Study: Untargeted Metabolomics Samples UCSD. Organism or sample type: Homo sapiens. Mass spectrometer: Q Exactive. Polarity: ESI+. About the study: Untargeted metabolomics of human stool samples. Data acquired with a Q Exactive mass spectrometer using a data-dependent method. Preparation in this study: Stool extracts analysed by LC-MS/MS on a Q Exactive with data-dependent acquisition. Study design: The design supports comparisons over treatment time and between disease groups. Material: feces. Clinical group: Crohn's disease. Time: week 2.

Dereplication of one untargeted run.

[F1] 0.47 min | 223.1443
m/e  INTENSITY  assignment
206.118  100  C12H16NO2+ loss of NH3
223.144  55  C12H19N2O2+ precursor
72.081  43  C4H10N+
136.076  33  C8H10NO+ loss of C4H9NO
107.049  23  C7H7O+
143.034  21
207.121  13
206.093  9
86.097  7  C5H12N+
128.107  6  C7H14NO+ loss of C5H5NO
Composition C12H19N2O2+; not identified further. (p = 1.00)

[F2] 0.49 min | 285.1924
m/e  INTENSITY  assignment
242.150  100  C11H20N3O3+ loss of C2H5N
171.113  93  C8H15N2O2+
285.193  59  C13H25N4O3+ precursor
200.140  36  C9H18N3O2+ loss of C4H7NO
129.103  30  C6H13N2O+
206.055  23
207.062  18
255.145  16  C11H19N4O3+ loss of C2H6
70.065  15  C4H8N+
141.103  14  C7H13N2O+
Ion C13H25N4O3+, likely [M+H]+ of C13H24N4O3; structure open. (p = 0.81)

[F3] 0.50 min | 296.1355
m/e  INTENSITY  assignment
296.136  100  C12H18N5O4+ precursor
207.077  92  C10H11N2O3+ loss of C2H7N3O
166.073  80  C6H8N5O+
278.125  62  C12H16N5O3+ loss of H2O
209.104  45  C9H13N4O2+ loss of C3H5NO2
136.076  36  C8H10NO+
182.081  28  C9H12NO3+
165.055  28  C9H9O3+
251.103  23
143.071  20  C7H11O3+
Ion C12H18N5O4+, likely [M+H]+ of C12H17N5O4; structure open. (p = 0.81)

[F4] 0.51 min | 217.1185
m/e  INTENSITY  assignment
86.097  100  C5H12N+
131.118  74  C6H15N2O+ loss of C3H2O3
114.092  59  C6H12NO+
128.107  53  C7H14NO+ loss of C2H3NO3
173.129  52  C8H17N2O2+ loss of CO2
60.045  43  C2H6NO+
132.102  38  C6H14NO2+ loss of C3H3NO2
145.134  35  C7H17N2O+ loss of C2O3
186.070  28
72.081  27  C4H10N+
Ion C9H17N2O4+, likely [M+H]+ of C9H16N2O4; structure open. Likely class: Carboxylic acids and derivatives. (p = 0.95).
Structure candidates for C9H16N2O4 [M+H]+, most likely first: 2-(5-acetamidopentylamino)-2-oxoacetic acid, CC(=O)NCCCCCNC(=O)C(=O)O (in silico) 13% | none of these 87%

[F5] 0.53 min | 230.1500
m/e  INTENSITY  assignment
114.092  100  C6H12NO+
213.124  32  C10H17N2O3+ loss of NH3
100.076  19  C5H10NO+
171.113  14  C8H15N2O2+ loss of C2H5NO
72.081  8  C4H10N+
142.123  8  C8H16NO+ loss of C2H4N2O2
154.086  8  C8H12NO2+ loss of C2H8N2O
131.118  5  C6H15N2O+ loss of C4H5NO2
86.097  5  C5H12N+
72.045  4  C3H6NO+
Ion C10H20N3O3+, likely [M+H]+ of C10H19N3O3; structure open. (p = 0.84).
Structure candidates for C10H19N3O3 [M+H]+, most likely first: CC(=O)NCCCCNC(=O)CCC(N)=O (in silico) 23% | none of these 77%

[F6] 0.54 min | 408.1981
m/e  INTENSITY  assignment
96.045  100  C5H6NO+
324.156  80  C15H22N3O5+ loss of CH8O4
166.087  61  C9H12NO2+
144.066  60  C6H10NO3+
212.092  59  C10H14NO4+
126.055  50  C6H8NO2+
86.097  50  C5H12N+
354.166  38  C16H24N3O6+ loss of 3 H2O
229.119  30  C10H17N2O4+
187.108  25  C8H15N2O3+
Ion C16H30N3O9+, likely [M+H]+ of C16H29N3O9; structure open. (p = 0.96)

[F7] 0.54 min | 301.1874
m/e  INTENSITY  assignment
238.119  100  C11H16N3O3+ loss of C2H9NO
70.065  91  C4H8N+
131.118  69  C6H15N2O+
114.092  61  C6H12NO+
242.150  51  C11H20N3O3+ loss of C2H5NO
128.107  43  C7H14NO+
171.113  40  C8H15N2O2+
195.113  40  C10H15N2O2+
283.177  38  C13H23N4O3+ loss of H2O
84.081  36  C5H10N+
Ion C13H25N4O4+, likely [M+H]+ of C13H24N4O4; structure open. (p = 0.80).
Structure candidates for C13H24N4O4 [M+H]+, most likely first: CC(=O)NCCCCNC(=O)C(CCC(N)=O)NC(C)=O (in silico) 19% | N'-(4-acetamidobutyl)-N-(4-formamidobutyl)oxamide, CC(=O)NCCCCNC(=O)C(=O)NCCCCNC=O 7% | none of these 74%

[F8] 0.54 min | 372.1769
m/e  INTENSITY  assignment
281.113  100  C13H17N2O5+ loss of C3H9NO2
282.117  15
299.124  10  C13H19N2O6+ loss of C3H7NO
162.055  10  C9H8NO2+
372.177  8  C16H26N3O7+ precursor
208.061  7  C10H10NO4+
253.118  6  C12H17N2O4+
74.060  3
354.166  2
235.108  2
Composition C16H26N3O7+; not identified further. Likely class: Benzene and substituted derivatives. (p = 0.99)

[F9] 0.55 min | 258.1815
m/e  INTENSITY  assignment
258.181  100  C12H24N3O3+ precursor
130.087  66  C6H12NO2+
128.107  54  C7H14NO+
200.129  50  C10H18NO3+ loss of C2H6N2
84.081  50  C5H10N+
242.150  25  C11H20N3O3+ loss of CH4
86.097  21  C5H12N+
100.076  16  C5H10NO+
197.129  12  C10H17N2O2+ loss of C2H7NO
126.092  11  C7H12NO+
Ion C12H24N3O3+, likely [M+H]+ of C12H23N3O3; structure open. Likely class: Carboxylic acids and derivatives. (p = 0.80)

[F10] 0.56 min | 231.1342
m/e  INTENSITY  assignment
114.092  100  C6H12NO+
213.124  33  C10H17N2O3+ loss of H2O
74.060  26  C3H8NO+
100.076  24  C5H10NO+
171.113  14  C8H15N2O2+ loss of C2H4O2
86.097  11  C5H12N+
142.123  11  C8H16NO+ loss of C2H3NO3
132.102  9  C6H14NO2+ loss of C4H5NO2
187.145  9  C9H19N2O2+ loss of CO2
72.081  8  C4H10N+
Ion C10H19N2O4+, likely [M+H]+ of C10H18N2O4; structure open. (p = 0.93).
Structure candidates for C10H18N2O4 [M+H]+, most likely first: CC(=O)NCCCCNC(=O)CCC(=O)O (in silico) 20% | none of these 80%

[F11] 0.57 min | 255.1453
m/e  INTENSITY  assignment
195.113  100  C10H15N2O2+ loss of CH4N2O
238.119  54  C11H16N3O3+ loss of NH3
114.055  38  C5H8NO2+
211.119  29  C9H15N4O2+ loss of C2H4O
70.065  29  C4H8N+
196.117  17
84.081  16  C5H10N+
89.060  12
192.066  10
167.118  9  C9H15N2O+ loss of C2H4N2O2
Ion C11H19N4O3+, likely [M+H]+ of C11H18N4O3; structure open. (p = 0.84).
Structure candidates for C11H18N4O3 [M+H]+, most likely first: NC(=O)NCCCC1NC(=O)C2CCCN2C1=O (in silico) 13% | Argpyrimidine, Cc1nc(NCCCC(N)C(=O)O)nc(C)c1O 5% | none of these 82%

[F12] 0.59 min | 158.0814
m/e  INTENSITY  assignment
70.065  100  C4H8N+ loss of C3H4O3
112.076  83  C6H10NO+ loss of CH2O2
100.076  53  C5H10NO+ loss of C2H2O2
116.071  30  C5H10NO2+ loss of C2H2O
158.081  18  C7H12NO3+ precursor
142.123  11
86.097  8  C5H12N+ loss of C2O3
113.964  7
140.071  7  C7H10NO2+ loss of H2O
113.079  5
Composition C7H12NO3+; not identified further. May be an in-source fragment. (p = 1.00)

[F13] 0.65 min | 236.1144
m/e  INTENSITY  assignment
236.114  100  C10H14N5O2+ precursor
191.093  75  C9H11N4O+ loss of CH3NO
192.097  7
193.109  5  C9H13N4O+ loss of HNCO
120.081  4  C8H10N+
192.089  4  C8H10N5O+ loss of C2H4O
149.082  4  C7H9N4+ loss of C3H5NO2
Best ion formula, uncertain: C10H14N5O2+. (p = 0.87)

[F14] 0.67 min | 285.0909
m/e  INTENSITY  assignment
56.050  100  C3H6N+
285.091  19  C12H17N2O4S+ precursor
239.085  16  C11H15N2O2S+ loss of CH2O2
184.043  8  C8H10NO2S+
84.081  8  C5H10N+
70.065  7  C4H8N+
153.066  6  C7H9N2O2+
180.048  5  C9H10NOS+
116.071  5  C5H10NO2+
222.059  4
Ion C12H17N2O4S+, likely [M+H]+ of C12H16N2O4S; structure open. Likely class: Carboxylic acids and derivatives. (p = 0.98).
Structure candidates for C12H16N2O4S [M+H]+, most likely first: CC(=O)Nc1ccc(O)c(SCCC(N)C(=O)O)c1 (in silico) 22% | none of these 78%

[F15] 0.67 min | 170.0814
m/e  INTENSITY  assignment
170.081  100  C8H12NO3+ precursor
124.076  64  C7H10NO+ loss of CH2O2
72.081  48  C4H10N+ loss of C4H2O3
70.065  37  C4H8N+
142.087  29  C7H12NO2+ loss of CO
154.123  26
138.103  25
130.967  18
148.977  18
96.081  14  C6H10N+ loss of C2H2O3
Composition C8H12NO3+; not identified further. May be an in-source fragment. (p = 0.98)

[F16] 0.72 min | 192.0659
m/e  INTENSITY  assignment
146.060  100  C9H8NO+ loss of CH2O2
192.066  37  C10H10NO3+ precursor
87.044  30  C4H7O2+
128.020  16
147.064  13
131.046  11
107.960  8
110.009  5
170.973  4
147.092  4
Ion C10H10NO3+, likely [M+H]+ of C10H9NO3; structure open. (p = 0.94).
Structure candidates for C10H9NO3 [M+H]+, most likely first: (2-oxo-2,3-dihydro-1H-indol-3-yl)acetic acid, O=C(O)CC1C(O)=Nc2ccccc21 34% | 5-hydroxyindole-3-acetic acid, O=C(O)Cc1c[nH]c2ccc(O)cc12 8% | 3-hydroxy-3-methyl-1H-quinoline-2,4-dione, CC1(O)C(=O)Nc2ccccc2C1=O 3% | none of these 55%

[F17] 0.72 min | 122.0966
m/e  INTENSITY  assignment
105.070  100  C8H9+ loss of NH3
79.018  11
122.097  10  C8H12N+ precursor
106.073  8
70.013  6
88.023  5
100.024  4
95.049  2
56.965  2
Composition C8H12N+; not identified further. Likely class: Benzene and substituted derivatives. (p = 1.00)

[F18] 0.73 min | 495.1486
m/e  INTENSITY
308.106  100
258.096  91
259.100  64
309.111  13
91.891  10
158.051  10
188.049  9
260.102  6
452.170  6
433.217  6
No confident match or formula.

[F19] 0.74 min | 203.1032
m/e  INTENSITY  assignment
143.082  100  C6H11N2O2+ loss of C2H4O2
171.077  85  C7H11N2O3+ loss of CH4O
111.055  75  C5H7N2O+ loss of C3H8O3
130.050  29  C5H8NO3+ loss of C3H7NO
153.066  28  C7H9N2O2+ loss of CH6O2
102.055  27  C4H8NO2+
100.076  24  C5H10NO+
97.040  24  C4H5N2O+
158.081  21  C7H12NO3+ loss of CH3NO
86.097  17  C5H12N+
Best ion formula, uncertain: C8H15N2O4+. (p = 0.79)

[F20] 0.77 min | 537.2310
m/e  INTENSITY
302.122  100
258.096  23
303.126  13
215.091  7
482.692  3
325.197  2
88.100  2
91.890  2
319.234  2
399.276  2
No annotation.

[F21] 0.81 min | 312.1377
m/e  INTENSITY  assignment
312.138  100  C14H22N3O3S+ precursor
295.111  58  C14H19N2O3S+ loss of NH3
70.065  46  C4H8N+
253.101  43  C12H17N2O2S+ loss of C2H5NO
112.076  32  C6H10NO+
194.064  29  C10H12NOS+
224.074  24  C11H14NO2S+ loss of C3H8N2O
100.076  22  C5H10NO+
140.017  20  C6H6NOS+
182.027  19  C8H8NO2S+
Best ion formula, uncertain: C14H22N3O3S+. (p = 0.65)

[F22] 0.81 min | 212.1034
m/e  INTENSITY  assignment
167.045  100  C7H7N2O3+ loss of C2H7N
114.055  38  C5H8NO2+ loss of C4H6N2O
167.082  32  C8H11N2O2+ loss of CH3NO
72.045  21  C3H6NO+
70.065  10  C4H8N+
168.049  8
140.035  7  C6H6NO3+ loss of C3H8N2
139.087  7  C7H11N2O+ loss of C2H3NO2
88.076  7  C4H10NO+
89.060  5  C4H9O2+
Composition C9H14N3O3+; not identified further. (p = 0.94)

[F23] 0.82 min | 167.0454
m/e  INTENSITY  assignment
167.045  100  C7H7N2O3+ precursor
140.035  88  C6H6NO3+ loss of HCN
122.024  10  C6H4NO2+ loss of CH3NO
84.960  10
141.038  6
112.040  3
104.013  2
94.029  2
121.040  2
Composition C7H7N2O3+; not identified further. Likely class: Pyridines and derivatives. (p = 1.00)

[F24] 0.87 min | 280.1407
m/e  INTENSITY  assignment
262.130  100  C12H16N5O2+ loss of H2O
280.141  58  C12H18N5O3+ precursor
193.109  55  C9H13N4O+ loss of C3H5NO2
191.093  20  C9H11N4O+ loss of C3H7NO2
263.134  15
218.104  10  C10H12N5O+ loss of C2H6O2
194.113  5
174.078  4  C8H8N5+
149.083  3
72.081  3
Ion C12H18N5O3+, likely [M+H]+ of C12H17N5O3; structure open. (p = 0.86)

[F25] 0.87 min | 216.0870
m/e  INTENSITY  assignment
198.077  100  C9H12NO4+ loss of H2O
70.065  30  C4H8N+
170.081  15  C8H12NO3+ loss of CH2O2
116.071  14  C5H10NO2+
101.023  13  C4H5O3+
174.124  11
199.080  10
216.087  6  C9H14NO5+ precursor
124.076  4  C7H10NO+ loss of C2H4O4
171.113  4
Composition C9H14NO5+; not identified further. Likely class: Carboxylic acids and derivatives. (p = 1.00)

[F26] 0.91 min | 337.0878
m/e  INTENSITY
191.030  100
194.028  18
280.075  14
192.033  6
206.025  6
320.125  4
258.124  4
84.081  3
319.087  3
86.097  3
Unassigned.

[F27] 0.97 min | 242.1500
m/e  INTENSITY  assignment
200.140  100  C9H18N3O2+ loss of C2H2O
242.150  33  C11H20N3O3+ precursor
171.113  21  C8H15N2O2+ loss of C3H5NO
183.113  21  C9H15N2O2+ loss of C2H5NO
72.081  16  C4H10N+
84.081  15  C5H10N+
86.097  13  C5H12N+
86.060  12  C4H8NO+
129.103  10  C6H13N2O+
156.995  10
Ion C11H20N3O3+, likely [M+H]+ of C11H19N3O3; structure open. (p = 0.73).
Structure candidates for C11H19N3O3 [M+H]+, most likely first: CC(=O)NCCCCNC(=O)C1CCC(=O)N1 (in silico) 19% | none of these 81%

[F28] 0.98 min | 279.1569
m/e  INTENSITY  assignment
262.130  100  C12H16N5O2+ loss of NH3
209.104  62  C9H13N4O2+ loss of C3H6N2
193.109  52  C9H13N4O+ loss of C3H6N2O
237.098  35
279.156  32  C12H19N6O2+ precursor
221.103  17  C10H13N4O2+ loss of C2H6N2
236.138  16  C10H16N6O+•
261.146  12  C12H17N6O+ loss of H2O
203.093  9  C10H11N4O+ loss of C2H8N2O
218.104  9  C10H12N5O+ loss of C2H7NO
Best ion formula, uncertain: C12H19N6O2+. This ion alone may not settle the call. (p = 0.61)

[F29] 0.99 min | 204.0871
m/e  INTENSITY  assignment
158.081  100  C7H12NO3+ loss of CH2O2
140.071  32  C7H10NO2+ loss of CH2O2 + H2O
72.081  19  C4H10N+
159.085  8
128.951  5
116.071  5  C5H10NO2+ loss of C3H4O3
109.065  4  C7H9O+ loss of CH5NO4
98.060  4  C5H8NO+
90.977  4
169.086  4
Composition C8H14NO5+; not identified further. Likely class: Carboxylic acids and derivatives. (p = 1.00)

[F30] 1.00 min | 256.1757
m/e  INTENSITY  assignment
89.060  100  C4H9O2+ from *CCOCCO
133.086  60  C6H13O3+ from *CCOCCOCCO
239.149  59  C10H23O6+ loss of NH3
177.112  8  C8H17O4+ from *CCOCCOCCOCCO
240.152  7
151.097  6  C6H15O4+ from *OCCOCCOCCO
134.090  4
90.063  4
195.123  3
Best structure, with high confidence: pentaethylene glycol, OCCOCCOCCOCCOCCO (C10H22O6, [M+NH4]+). Likely class: Organooxygen compounds. (p = 0.91).
Structure candidates for C10H22O6 [M+NH4]+, most likely first: pentaethylene glycol, OCCOCCOCCOCCOCCO 91% | none of these 9%
